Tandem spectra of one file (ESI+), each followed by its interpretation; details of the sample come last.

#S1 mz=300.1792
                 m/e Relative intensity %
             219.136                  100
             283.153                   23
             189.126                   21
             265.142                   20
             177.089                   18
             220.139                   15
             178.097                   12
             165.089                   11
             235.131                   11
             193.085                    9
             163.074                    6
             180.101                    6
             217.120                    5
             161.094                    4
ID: C15H26NO5+; most likely C15H22O5 as [M+NH4]+. No structure assigned. Retention time: 191 s.
Fragment ions: m/z 161.094 C11H13O+ | m/z 163.074 C10H11O2+ | m/z 165.089 C10H13O2+ | m/z 180.101 C10H14NO2+ | m/z 189.126 C13H17O+ | m/z 217.120 C14H17O2+ | m/z 219.136 C14H19O2+ | m/z 235.131 C14H19O3+ | m/z 265.142 C15H21O4+ | m/z 283.153 C15H23O5+

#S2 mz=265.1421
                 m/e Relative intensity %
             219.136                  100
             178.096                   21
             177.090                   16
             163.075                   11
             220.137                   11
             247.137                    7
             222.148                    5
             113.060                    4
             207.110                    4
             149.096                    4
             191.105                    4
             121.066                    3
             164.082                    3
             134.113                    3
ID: Ion formula C15H21O4+; adduct and structure open. Retention time: 193 s.
Fragment ions: m/z 113.060 C6H9O2+ | m/z 163.075 C10H11O2+ | m/z 177.090 C11H13O2+ | m/z 219.136 C14H19O2+

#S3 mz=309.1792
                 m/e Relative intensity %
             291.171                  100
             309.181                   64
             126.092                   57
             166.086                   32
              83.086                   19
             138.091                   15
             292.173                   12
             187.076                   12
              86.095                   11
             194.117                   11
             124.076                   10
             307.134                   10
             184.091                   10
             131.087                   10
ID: C16H25N2O4+; most likely C16H24N2O4 as [M+H]+. No structure assigned. Retention time: 193 s.
Fragment ions: m/z 83.086 C6H11+ | m/z 86.095 C5H12N+ | m/z 124.076 C7H10NO+ | m/z 126.092 C7H12NO+ | m/z 138.091 C8H12NO+ | m/z 166.086 C9H12NO2+ | m/z 194.117 C11H16NO2+ | m/z 291.171 C16H23N2O3+ | m/z 309.181 C16H25N2O4+ (precursor)

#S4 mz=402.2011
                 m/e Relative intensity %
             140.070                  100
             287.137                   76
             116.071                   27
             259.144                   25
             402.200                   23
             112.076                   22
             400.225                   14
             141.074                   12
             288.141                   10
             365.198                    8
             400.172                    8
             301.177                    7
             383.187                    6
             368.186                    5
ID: C21H28N3O5+; most likely C21H27N3O5 as [M+H]+. No structure assigned. Class: Polypeptides. Retention time: 196 s.
Fragment ions: m/z 112.076 C6H10NO+ | m/z 116.071 C5H10NO2+ | m/z 140.070 C7H10NO2+ | m/z 259.144 C15H19N2O2+ | m/z 287.137 C16H19N2O3+ | m/z 402.200 C21H28N3O5+ (precursor)
Ranked candidates for C21H27N3O5 [M+H]+: CC(=O)N1CCCC1C(=O)NC(Cc1ccccc1)C(=O)N1CCCC1C(=O)O (in silico): 0.23 | something else: 0.77

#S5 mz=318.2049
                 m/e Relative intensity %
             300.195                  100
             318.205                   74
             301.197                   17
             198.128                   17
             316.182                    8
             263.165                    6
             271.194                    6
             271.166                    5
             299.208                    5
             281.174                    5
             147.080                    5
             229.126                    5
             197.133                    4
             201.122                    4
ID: Ion formula C19H28NO3+; adduct and structure open. Retention time: 203 s.
Fragment ions: m/z 147.080 C10H11O+ | m/z 197.133 C15H17+ | m/z 198.128 C14H16N+ | m/z 263.165 C16H23O3+ | m/z 300.195 C19H26NO2+ | m/z 318.205 C19H28NO3+ (precursor)

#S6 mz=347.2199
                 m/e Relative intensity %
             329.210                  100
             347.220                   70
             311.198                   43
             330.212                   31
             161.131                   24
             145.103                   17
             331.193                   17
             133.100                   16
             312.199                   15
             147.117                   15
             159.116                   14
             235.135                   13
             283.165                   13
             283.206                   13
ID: Ion formula C21H31O4+; adduct and structure open. Retention time: 203 s.
Fragment ions: m/z 133.100 C10H13+ | m/z 147.117 C11H15+ | m/z 159.116 C12H15+ | m/z 161.131 C12H17+ | m/z 283.206 C20H27O+ | m/z 311.198 C21H27O2+ | m/z 329.210 C21H29O3+ | m/z 347.220 C21H31O4+ (precursor)
Ranked candidates: CC12CCC(O)CC1=CCC1C2CCC2(C)C1CC1OC12C(=O)CO as [M+H]+: 0.23 | CC12CCC(O)CC1=CCC1C2CCC2(C)C3C4COC12OC3CO4 as [M+H]+: 0.10 | 3a,11b,21-Trihydroxy-20-oxo-5b-pregnan-18-al, CC12CCC(O)CC1CCC1C2C(O)CC2(C=O)C(C(=O)CO)CCC12 as [M+H-H2O]+: 0.04 | something else: 0.63

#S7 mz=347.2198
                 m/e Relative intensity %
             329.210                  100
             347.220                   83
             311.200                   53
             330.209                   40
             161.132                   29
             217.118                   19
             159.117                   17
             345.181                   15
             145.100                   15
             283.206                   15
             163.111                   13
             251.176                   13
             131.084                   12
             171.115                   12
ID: Ion formula C21H31O4+; adduct and structure open. Retention time: 204 s.
Fragment ions: m/z 131.084 C10H11+ | m/z 145.100 C11H13+ | m/z 159.117 C12H15+ | m/z 161.132 C12H17+ | m/z 163.111 C11H15O+ | m/z 171.115 C13H15+ | m/z 283.206 C20H27O+ | m/z 311.200 C21H27O2+ | m/z 329.210 C21H29O3+ | m/z 347.220 C21H31O4+ (precursor)
Ranked candidates: CC12CCC(O)CC1=CCC1C2CCC2(C)C1CC1OC12C(=O)CO as [M+H]+: 0.23 | CC12CCC(O)CC1=CCC1C2CCC2(C)C3C4COC12OC3CO4 as [M+H]+: 0.10 | 3a,11b,21-Trihydroxy-20-oxo-5b-pregnan-18-al, CC12CCC(O)CC1CCC1C2C(O)CC2(C=O)C(C(=O)CO)CCC12 as [M+H-H2O]+: 0.04 | something else: 0.63

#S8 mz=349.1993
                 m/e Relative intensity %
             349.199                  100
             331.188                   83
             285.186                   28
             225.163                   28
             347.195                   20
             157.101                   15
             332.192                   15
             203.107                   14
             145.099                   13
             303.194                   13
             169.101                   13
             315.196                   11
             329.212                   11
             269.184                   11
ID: C20H29O5+; most likely C20H28O5 as [M+H]+. No structure assigned. Retention time: 213 s.
Fragment ions: m/z 157.101 C12H13+ | m/z 169.101 C13H13+ | m/z 203.107 C13H15O2+ | m/z 225.163 C17H21+ | m/z 285.186 C19H25O2+ | m/z 303.194 C19H27O3+ | m/z 331.188 C20H27O4+

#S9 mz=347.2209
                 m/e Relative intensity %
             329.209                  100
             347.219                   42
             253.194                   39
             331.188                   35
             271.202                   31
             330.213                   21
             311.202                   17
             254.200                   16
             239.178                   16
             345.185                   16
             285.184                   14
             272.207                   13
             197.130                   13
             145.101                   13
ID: Ion formula C21H31O4+; adduct and structure open. Retention time: 215 s.
Fragment ions: m/z 145.101 C11H13+ | m/z 197.130 C15H17+ | m/z 239.178 C18H23+ | m/z 253.194 C19H25+ | m/z 271.202 C19H27O+ | m/z 285.184 C19H25O2+ | m/z 329.209 C21H29O3+ | m/z 331.188 C20H27O4+ | m/z 347.219 C21H31O4+ (precursor)

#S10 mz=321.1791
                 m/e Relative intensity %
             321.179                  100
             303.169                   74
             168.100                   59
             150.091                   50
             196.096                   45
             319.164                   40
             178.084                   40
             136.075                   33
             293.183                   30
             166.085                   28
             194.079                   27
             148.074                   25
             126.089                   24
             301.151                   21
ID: C17H25N2O4+; most likely C17H24N2O4 as [M+H]+. No structure assigned. Retention time: 222 s.
Fragment ions: m/z 126.089 C7H12NO+ | m/z 136.075 C8H10NO+ | m/z 148.074 C9H10NO+ | m/z 150.091 C9H12NO+ | m/z 166.085 C9H12NO2+ | m/z 168.100 C9H14NO2+ | m/z 178.084 C10H12NO2+ | m/z 194.079 C10H12NO3+ | m/z 196.096 C10H14NO3+ | m/z 293.183 C16H25N2O3+ | m/z 303.169 C17H23N2O3+ | m/z 321.179 C17H25N2O4+ (precursor)

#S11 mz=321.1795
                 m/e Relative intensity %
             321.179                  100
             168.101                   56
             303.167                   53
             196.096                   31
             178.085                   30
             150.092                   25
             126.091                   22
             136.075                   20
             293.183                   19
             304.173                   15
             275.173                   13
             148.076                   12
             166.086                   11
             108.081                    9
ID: C17H25N2O4+; most likely C17H24N2O4 as [M+H]+. No structure assigned. Retention time: 223 s.
Fragment ions: m/z 108.081 C7H10N+ | m/z 126.091 C7H12NO+ | m/z 136.075 C8H10NO+ | m/z 148.076 C9H10NO+ | m/z 166.086 C9H12NO2+ | m/z 168.101 C9H14NO2+ | m/z 178.085 C10H12NO2+ | m/z 196.096 C10H14NO3+ | m/z 275.173 C16H23N2O2+ | m/z 293.183 C16H25N2O3+ | m/z 303.167 C17H23N2O3+ | m/z 321.179 C17H25N2O4+ (precursor)

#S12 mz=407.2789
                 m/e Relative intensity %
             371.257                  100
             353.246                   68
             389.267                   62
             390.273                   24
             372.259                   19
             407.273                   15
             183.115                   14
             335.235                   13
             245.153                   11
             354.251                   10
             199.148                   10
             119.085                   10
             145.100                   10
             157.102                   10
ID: Ion formula C24H39O5+; adduct and structure open. Class: Steroids and steroid derivatives. Retention time: 223 s.
Fragment ions: m/z 119.085 C9H11+ | m/z 145.100 C11H13+ | m/z 183.115 C14H15+ | m/z 199.148 C15H19+ | m/z 245.153 C16H21O2+ | m/z 335.235 C24H31O+ | m/z 353.246 C24H33O2+ | m/z 371.257 C24H35O3+ | m/z 389.267 C24H37O4+

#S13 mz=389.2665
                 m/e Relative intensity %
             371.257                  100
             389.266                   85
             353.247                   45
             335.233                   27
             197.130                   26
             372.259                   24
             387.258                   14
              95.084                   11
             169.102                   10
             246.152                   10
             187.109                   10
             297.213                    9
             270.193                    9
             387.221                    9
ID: Ion formula C24H37O4+; adduct and structure open. Retention time: 223 s.
Fragment ions: m/z 95.084 C7H11+ | m/z 169.102 C13H13+ | m/z 335.233 C24H31O+ | m/z 353.247 C24H33O2+ | m/z 371.257 C24H35O3+ | m/z 389.266 C24H37O4+ (precursor)
Ranked candidates for C24H36O4 [M+H]+: 3,12-Diketocholanic acid, CC(CCC(=O)O)C1CCC2C3CCC4CC(=O)CCC4(C)C3CC(=O)C12C: 0.20 | 3beta-Hydroxy-11-oxo-5beta-chol-8-en-24-oic Acid, CC(CCC(=O)O)C1CCC2C3=C(C(=O)CC21C)C1(C)CCC(O)CC1CC3: 0.03 | something else: 0.77

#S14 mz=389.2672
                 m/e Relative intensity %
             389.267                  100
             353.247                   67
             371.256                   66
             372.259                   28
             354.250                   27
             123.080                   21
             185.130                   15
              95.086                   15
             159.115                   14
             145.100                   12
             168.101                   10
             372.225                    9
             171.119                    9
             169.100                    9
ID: Ion formula C24H37O4+; adduct and structure open. Retention time: 225 s.
Fragment ions: m/z 95.086 C7H11+ | m/z 123.080 C8H11O+ | m/z 145.100 C11H13+ | m/z 159.115 C12H15+ | m/z 169.100 C13H13+ | m/z 185.130 C14H17+ | m/z 353.247 C24H33O2+ | m/z 371.256 C24H35O3+ | m/z 389.267 C24H37O4+ (precursor)
Ranked candidates: 3-Dehydrocholic acid, CC(CCC(=O)O)C1CCC2C3C(O)CC4CC(=O)CCC4(C)C3CC(O)C12C as [M+H-H2O]+: 0.12 | 3,12-Diketocholanic acid, CC(CCC(=O)O)C1CCC2C3CCC4CC(=O)CCC4(C)C3CC(=O)C12C as [M+H]+: 0.05 | 3,11-Dioxo-5beta-cholan-24-oic Acid, CC(CCC(=O)O)C1CCC2C3CCC4CC(=O)CCC4(C)C3C(=O)CC12C as [M+H]+: 0.03 | CC(CCC(=O)O)C1CCC2C3CCC4CC(O)CC(=O)C4(C)C3CC(O)C12C as [M+H-H2O]+: 0.03 | something else: 0.77

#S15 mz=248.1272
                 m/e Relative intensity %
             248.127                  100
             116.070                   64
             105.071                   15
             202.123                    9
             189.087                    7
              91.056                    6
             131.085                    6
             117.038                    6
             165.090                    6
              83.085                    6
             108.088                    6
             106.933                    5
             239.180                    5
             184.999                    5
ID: C14H18NO3+; most likely C14H17NO3 as [M+H]+. No structure assigned. Retention time: 225 s.
Fragment ions: m/z 83.085 C6H11+ | m/z 116.070 C5H10NO2+ | m/z 131.085 C10H11+ | m/z 165.090 C10H13O2+ | m/z 202.123 C13H16NO+ | m/z 248.127 C14H18NO3+ (precursor)
Ranked candidates for C14H17NO3 [M+H]+: 1-(3-phenylpropanoyl)pyrrolidine-2-carboxylic acid, O=C(O)C1CCCN1C(=O)CCc1ccccc1: 0.21 | something else: 0.79

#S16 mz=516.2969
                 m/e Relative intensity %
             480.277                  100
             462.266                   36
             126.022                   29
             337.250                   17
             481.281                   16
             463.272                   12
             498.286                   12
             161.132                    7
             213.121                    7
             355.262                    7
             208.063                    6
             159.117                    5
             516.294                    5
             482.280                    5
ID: [M+H]+ of C26H45NO7S. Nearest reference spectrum taurohyocholic acid, CC(CCC(=O)NCCS(=O)(=O)O)C1CCC2C3C(O)C(O)C4CC(O)CCC4(C)C3CCC12C; the fit is partial, so an isomer is as likely. Retention time: 226 s.
Fragment ions: m/z 126.022 C2H8NO3S+ | m/z 337.250 C24H33O+ | m/z 462.266 C26H40NO4S+ | m/z 480.277 C26H42NO5S+ | m/z 498.286 C26H44NO6S+ | m/z 516.294 C26H46NO7S+ (precursor)

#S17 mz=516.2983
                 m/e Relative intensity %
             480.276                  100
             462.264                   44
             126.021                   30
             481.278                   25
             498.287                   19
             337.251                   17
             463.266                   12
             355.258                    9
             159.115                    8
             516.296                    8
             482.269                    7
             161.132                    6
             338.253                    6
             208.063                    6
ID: C26H45NO7S, [M+H]+: taurohyocholic acid or an isomer (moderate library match). OC1C(O)C2CC(O)CCC2(C)C2CCC3(C)C(C(C)CCC(=O)NCCS(=O)(=O)O)CCC3C12 The isomer Taurocholic acid (CC(CCC(O)=NCCS(=O)(=O)O)C1CCC2C3C(O)CC4CC(O)CCC4(C)C3CC(O)C12C) fits about as well. Retention time: 226 s.
Fragment ions: m/z 126.021 C2H8NO3S+ | m/z 337.251 C24H33O+ | m/z 462.264 C26H40NO4S+ | m/z 480.276 C26H42NO5S+ | m/z 498.287 C26H44NO6S+ | m/z 516.296 C26H46NO7S+ (precursor)

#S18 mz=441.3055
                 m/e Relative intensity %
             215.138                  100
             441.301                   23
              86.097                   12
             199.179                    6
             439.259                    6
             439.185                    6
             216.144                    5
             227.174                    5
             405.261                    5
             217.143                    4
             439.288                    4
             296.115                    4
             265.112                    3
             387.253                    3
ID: C22H41N4O5+; most likely C22H40N4O5 as [M+H]+. No structure assigned. Class: Polypeptides. Retention time: 235 s.
Fragment ions: m/z 86.097 C5H12N+ | m/z 199.179 C11H23N2O+ | m/z 215.138 C10H19N2O3+ | m/z 227.174 C12H23N2O2+ | m/z 441.301 C22H41N4O5+ (precursor)
Ranked candidates for C22H40N4O5 [M+H]+: CC(C)CC(N)C(=O)NC(CC(C)C)C(=O)N1CCCC1C(=O)NC(C(=O)O)C(C)C (in silico): 0.05 | CCC(C)C(NC(=O)C(N)CC(C)C)C(=O)N1CCCC1C(=O)NC(C(=O)O)C(C)C (in silico): 0.03 | CCC(C)C(N)C(=O)NC(CC(C)C)C(=O)N1CCCC1C(=O)NC(C(=O)O)C(C)C (in silico): 0.03 | something else: 0.89

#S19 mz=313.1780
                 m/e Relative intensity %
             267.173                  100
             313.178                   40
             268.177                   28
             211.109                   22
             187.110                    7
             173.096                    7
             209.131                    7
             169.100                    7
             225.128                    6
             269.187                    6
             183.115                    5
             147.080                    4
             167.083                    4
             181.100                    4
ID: Ion formula C20H25O3+; adduct and structure open. Retention time: 238 s.
Fragment ions: m/z 169.100 C13H13+ | m/z 173.096 C12H13O+ | m/z 183.115 C14H15+ | m/z 187.110 C13H15O+ | m/z 209.131 C16H17+ | m/z 211.109 C15H15O+ | m/z 225.128 C16H17O+ | m/z 267.173 C19H23O+ | m/z 269.187 C19H25O+ | m/z 313.178 C20H25O3+ (precursor)

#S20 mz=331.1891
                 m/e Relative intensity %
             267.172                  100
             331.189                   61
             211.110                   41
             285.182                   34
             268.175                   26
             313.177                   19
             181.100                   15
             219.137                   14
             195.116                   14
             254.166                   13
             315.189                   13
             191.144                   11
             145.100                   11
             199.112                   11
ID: Ion formula C20H27O4+; adduct and structure open. Retention time: 238 s.
Fragment ions: m/z 145.100 C11H13+ | m/z 181.100 C14H13+ | m/z 195.116 C15H15+ | m/z 199.112 C14H15O+ | m/z 211.110 C15H15O+ | m/z 219.137 C14H19O2+ | m/z 267.172 C19H23O+ | m/z 285.182 C19H25O2+ | m/z 313.177 C20H25O3+ | m/z 331.189 C20H27O4+ (precursor)

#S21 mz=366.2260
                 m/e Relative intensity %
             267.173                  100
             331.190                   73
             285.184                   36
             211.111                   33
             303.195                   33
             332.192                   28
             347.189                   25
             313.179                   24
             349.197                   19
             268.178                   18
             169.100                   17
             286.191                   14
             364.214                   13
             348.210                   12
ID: Ion formula C20H32NO5+; adduct and structure open. Retention time: 239 s.
Fragment ions: m/z 169.100 C13H13+ | m/z 267.173 C19H23O+ | m/z 285.184 C19H25O2+ | m/z 303.195 C19H27O3+ | m/z 313.179 C20H25O3+ | m/z 331.190 C20H27O4+ | m/z 349.197 C20H29O5+

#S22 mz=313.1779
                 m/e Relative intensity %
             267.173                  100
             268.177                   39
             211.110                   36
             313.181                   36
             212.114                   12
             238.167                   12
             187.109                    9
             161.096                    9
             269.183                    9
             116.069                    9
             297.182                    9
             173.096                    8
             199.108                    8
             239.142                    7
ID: Ion formula C20H25O3+; adduct and structure open. Retention time: 239 s.
Fragment ions: m/z 161.096 C11H13O+ | m/z 173.096 C12H13O+ | m/z 187.109 C13H15O+ | m/z 211.110 C15H15O+ | m/z 239.142 C17H19O+ | m/z 267.173 C19H23O+ | m/z 313.181 C20H25O3+ (precursor)

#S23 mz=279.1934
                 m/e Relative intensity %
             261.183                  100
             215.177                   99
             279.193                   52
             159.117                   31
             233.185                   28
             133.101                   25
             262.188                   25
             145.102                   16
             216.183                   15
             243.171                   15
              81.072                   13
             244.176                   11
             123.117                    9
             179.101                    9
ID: Ion formula C17H27O3+; adduct and structure open. Retention time: 239 s.
Fragment ions: m/z 123.117 C9H15+ | m/z 133.101 C10H13+ | m/z 159.117 C12H15+ | m/z 215.177 C16H23+ | m/z 243.171 C17H23O+ | m/z 261.183 C17H25O2+ | m/z 279.193 C17H27O3+ (precursor)

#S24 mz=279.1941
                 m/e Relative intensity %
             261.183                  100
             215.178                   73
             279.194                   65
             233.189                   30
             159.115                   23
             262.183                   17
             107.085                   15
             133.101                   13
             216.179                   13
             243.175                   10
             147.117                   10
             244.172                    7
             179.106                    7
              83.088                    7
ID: Ion formula C17H27O3+; adduct and structure open. Retention time: 240 s.
Fragment ions: m/z 107.085 C8H11+ | m/z 133.101 C10H13+ | m/z 147.117 C11H15+ | m/z 159.115 C12H15+ | m/z 179.106 C11H15O2+ | m/z 215.178 C16H23+ | m/z 233.189 C16H25O+ | m/z 243.175 C17H23O+ | m/z 261.183 C17H25O2+ | m/z 279.194 C17H27O3+ (precursor)

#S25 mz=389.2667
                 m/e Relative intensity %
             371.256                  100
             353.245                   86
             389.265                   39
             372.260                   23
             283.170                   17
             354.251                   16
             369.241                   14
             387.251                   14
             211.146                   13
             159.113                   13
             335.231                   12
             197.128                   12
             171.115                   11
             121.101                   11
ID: Ion formula C24H37O4+; adduct and structure open. Retention time: 250 s.
Fragment ions: m/z 121.101 C9H13+ | m/z 171.115 C13H15+ | m/z 211.146 C16H19+ | m/z 353.245 C24H33O2+ | m/z 371.256 C24H35O3+ | m/z 389.265 C24H37O4+ (precursor)

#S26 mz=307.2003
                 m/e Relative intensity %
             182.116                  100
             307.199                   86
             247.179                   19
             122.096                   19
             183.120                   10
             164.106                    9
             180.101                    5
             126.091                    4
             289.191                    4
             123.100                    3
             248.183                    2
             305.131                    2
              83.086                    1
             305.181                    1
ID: Ion formula probably C17H27N2O3+. Retention time: 258 s.
Fragment ions: m/z 122.096 C8H12N+ | m/z 126.091 C7H12NO+ | m/z 164.106 C10H14NO+ | m/z 180.101 C10H14NO2+ | m/z 182.116 C10H16NO2+ | m/z 247.179 C15H23N2O+ | m/z 307.199 C17H27N2O3+ (precursor)

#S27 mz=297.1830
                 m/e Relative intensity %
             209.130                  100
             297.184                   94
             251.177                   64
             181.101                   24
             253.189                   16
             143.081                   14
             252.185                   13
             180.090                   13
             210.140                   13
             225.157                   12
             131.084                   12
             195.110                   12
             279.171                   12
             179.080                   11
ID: Ion formula C20H25O2+; adduct and structure open. Retention time: 260 s.
Fragment ions: m/z 131.084 C10H11+ | m/z 181.101 C14H13+ | m/z 209.130 C16H17+ | m/z 251.177 C19H23+ | m/z 279.171 C20H23O+ | m/z 297.184 C20H25O2+ (precursor)

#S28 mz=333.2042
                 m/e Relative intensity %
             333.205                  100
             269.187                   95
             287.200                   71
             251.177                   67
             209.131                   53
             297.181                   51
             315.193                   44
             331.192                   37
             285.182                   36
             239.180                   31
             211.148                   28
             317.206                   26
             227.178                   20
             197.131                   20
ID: Ion formula C20H29O4+; adduct and structure open. Retention time: 262 s.
Fragment ions: m/z 197.131 C15H17+ | m/z 211.148 C16H19+ | m/z 227.178 C17H23+ | m/z 239.180 C18H23+ | m/z 251.177 C19H23+ | m/z 269.187 C19H25O+ | m/z 285.182 C19H25O2+ | m/z 287.200 C19H27O2+ | m/z 315.193 C20H27O3+ | m/z 333.205 C20H29O4+ (precursor)

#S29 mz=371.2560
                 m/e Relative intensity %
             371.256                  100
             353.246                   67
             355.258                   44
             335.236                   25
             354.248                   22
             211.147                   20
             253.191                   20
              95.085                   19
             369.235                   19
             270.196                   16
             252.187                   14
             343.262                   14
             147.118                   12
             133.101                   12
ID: Ion formula C24H35O3+; adduct and structure open. Retention time: 264 s.
Fragment ions: m/z 95.085 C7H11+ | m/z 133.101 C10H13+ | m/z 211.147 C16H19+ | m/z 335.236 C24H31O+ | m/z 343.262 C23H35O2+ | m/z 353.246 C24H33O2+ | m/z 371.256 C24H35O3+ (precursor)

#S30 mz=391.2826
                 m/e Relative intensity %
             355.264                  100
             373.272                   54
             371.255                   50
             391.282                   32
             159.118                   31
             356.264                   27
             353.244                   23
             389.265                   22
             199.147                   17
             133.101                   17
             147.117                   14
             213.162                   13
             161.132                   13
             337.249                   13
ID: Ion formula C24H39O4+; adduct and structure open. Retention time: 274 s.
Fragment ions: m/z 133.101 C10H13+ | m/z 147.117 C11H15+ | m/z 161.132 C12H17+ | m/z 199.147 C15H19+ | m/z 213.162 C16H21+ | m/z 337.249 C24H33O+ | m/z 355.264 C24H35O2+ | m/z 373.272 C24H37O3+ | m/z 391.282 C24H39O4+ (precursor)

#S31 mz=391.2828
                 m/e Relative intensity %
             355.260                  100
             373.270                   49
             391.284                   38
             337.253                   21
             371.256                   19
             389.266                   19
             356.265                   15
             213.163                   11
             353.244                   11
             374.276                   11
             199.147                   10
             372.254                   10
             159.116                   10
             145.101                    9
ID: Ion formula C24H39O4+; adduct and structure open. Retention time: 278 s.
Fragment ions: m/z 145.101 C11H13+ | m/z 159.116 C12H15+ | m/z 199.147 C15H19+ | m/z 213.163 C16H21+ | m/z 337.253 C24H33O+ | m/z 355.260 C24H35O2+ | m/z 373.270 C24H37O3+ | m/z 391.284 C24H39O4+ (precursor)

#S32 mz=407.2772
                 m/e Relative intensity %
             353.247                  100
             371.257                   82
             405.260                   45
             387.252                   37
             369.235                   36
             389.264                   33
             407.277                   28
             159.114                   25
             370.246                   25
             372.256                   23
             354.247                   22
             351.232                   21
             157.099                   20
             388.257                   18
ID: Ion formula C24H39O5+; adduct and structure open. Class: Steroids and steroid derivatives. Retention time: 290 s.
Fragment ions: m/z 157.099 C12H13+ | m/z 353.247 C24H33O2+ | m/z 371.257 C24H35O3+ | m/z 389.264 C24H37O4+ | m/z 407.277 C24H39O5+ (precursor)

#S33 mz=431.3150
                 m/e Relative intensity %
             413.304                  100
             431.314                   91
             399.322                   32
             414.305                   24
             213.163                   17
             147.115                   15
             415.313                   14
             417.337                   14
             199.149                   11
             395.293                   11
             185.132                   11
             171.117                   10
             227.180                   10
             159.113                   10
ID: Ion formula C27H43O4+; adduct and structure open. Retention time: 291 s.
Fragment ions: m/z 171.117 C13H15+ | m/z 185.132 C14H17+ | m/z 199.149 C15H19+ | m/z 213.163 C16H21+ | m/z 227.180 C17H23+ | m/z 395.293 C27H39O2+ | m/z 413.304 C27H41O3+ | m/z 431.314 C27H43O4+ (precursor)

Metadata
Source: Mus musculus
MS platform: maXis
Extract: ethanol-water (9:1)
Strain: FVB
Antibiotics: none
Method: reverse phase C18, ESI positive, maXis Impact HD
Health: FVB, NASH driven HCC
Time: 5 months
Treatment: high-fat diet
Material: feces
Study: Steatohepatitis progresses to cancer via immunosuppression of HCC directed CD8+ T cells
